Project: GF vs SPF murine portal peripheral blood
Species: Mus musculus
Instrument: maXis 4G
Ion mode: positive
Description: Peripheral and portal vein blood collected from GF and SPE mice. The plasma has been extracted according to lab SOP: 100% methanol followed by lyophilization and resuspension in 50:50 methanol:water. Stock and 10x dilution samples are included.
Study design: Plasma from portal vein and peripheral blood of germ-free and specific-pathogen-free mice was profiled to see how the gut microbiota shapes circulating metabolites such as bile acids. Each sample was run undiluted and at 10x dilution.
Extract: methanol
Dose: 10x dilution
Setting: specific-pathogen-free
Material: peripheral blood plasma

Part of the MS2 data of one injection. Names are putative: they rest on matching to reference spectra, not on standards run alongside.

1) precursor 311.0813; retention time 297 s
strong (>30%): 311.0819 [C12H15N4O4S+ (precursor)]
medium (5-30%): 156.0114 156.0780 [C6H10N3O2+] 245.1066
weak (<5%): 92.0520 108.0462 154.0639 [C8H10O3+•] 173.0597 [C9H7N3O+•] 218.0252 [C6H8N3O4S+] 237.1102
Call: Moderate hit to Sulfadimethoxine, COc1cc(NS(=O)(=O)c2ccc(N)cc2)nc(OC)n1; C12H14N4O4S as [M+H]+. The formula is firmer than the structure. Could also be Sulfadoxine (COc1ncnc(NS(=O)(=O)c2ccc(N)cc2)c1OC). (Benzenoids / Benzene and substituted derivatives)

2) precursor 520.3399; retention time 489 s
strong (>30%): 184.0740 [C5H15NO4P+] 520.3415 [C26H51NO7P+ (precursor)]
medium (5-30%): 104.1078 [C5H14NO+] 124.9987
weak (<5%): 86.0969 [C5H12N+] 185.0760 337.2747 [C21H37O3+] 502.3315 [C26H49NO6P+] 507.4897 507.9875
Call: LPC 18:2, C26H50NO7P, [M+H]+; lysophosphatidylcholine by its class-specific fragments.

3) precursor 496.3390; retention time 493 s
strong (>30%): 184.0742 [C5H15NO4P+]
medium (5-30%): 125.0005 [C2H6O4P+] 185.0802 496.3428 [C24H51NO7P+ (precursor)]
weak (<5%): 86.0966 186.0795 313.2676 354.9367 420.9796 457.1965
Call: Composition C24H51NO7P+; not identified further. Likely class: Glycerophospholipids. Confidence 0.95.

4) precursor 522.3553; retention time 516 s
strong (>30%): 184.0736 [C5H15NO4P+] 522.3548 [C26H53NO7P+ (precursor)]
medium (5-30%): 104.1084 [C5H14NO+] 125.0023 504.3477 [C26H51NO6P+]
weak (<5%): 185.0845 312.9475 339.2930 505.3581 507.4963
Call: lysophosphatidylcholine; LPC 18:1; C26H52NO7P; [M+H]+.

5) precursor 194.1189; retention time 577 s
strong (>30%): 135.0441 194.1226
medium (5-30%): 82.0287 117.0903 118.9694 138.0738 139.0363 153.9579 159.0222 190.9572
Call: Unassigned.

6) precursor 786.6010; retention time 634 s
strong (>30%): 184.0745 [C5H15NO4P+] 786.5989 [C44H85NO8P+ (precursor)]
medium (5-30%): 125.0007 [C2H6O4P+] 782.5790
weak (<5%): 86.0979 146.9807 185.0767 783.5748 784.5862
Call: Composition C44H85NO8P+; not identified further. Likely class: Glycerophospholipids. Confidence 1.00.

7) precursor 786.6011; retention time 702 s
strong (>30%): 184.0742 [C5H15NO4P+] 786.6004 [C44H85NO8P+ (precursor)]
medium (5-30%): 125.0012 [C2H6O4P+] 185.0778
weak (<5%): 86.0978
Call: Composition C44H85NO8P+; not identified further. Likely class: Glycerophospholipids. Confidence 1.00.

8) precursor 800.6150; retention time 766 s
strong (>30%): 184.0742 [C5H15NO4P+]
medium (5-30%): 125.0024 185.0774 186.0831 264.2704 [C18H34N+] 265.2730 780.6797 781.6796 798.6160 800.6185 [C45H87NO8P+ (precursor)]
Call: Composition C45H87NO8P+; not identified further. Likely class: Glycerophospholipids. Confidence 0.99.
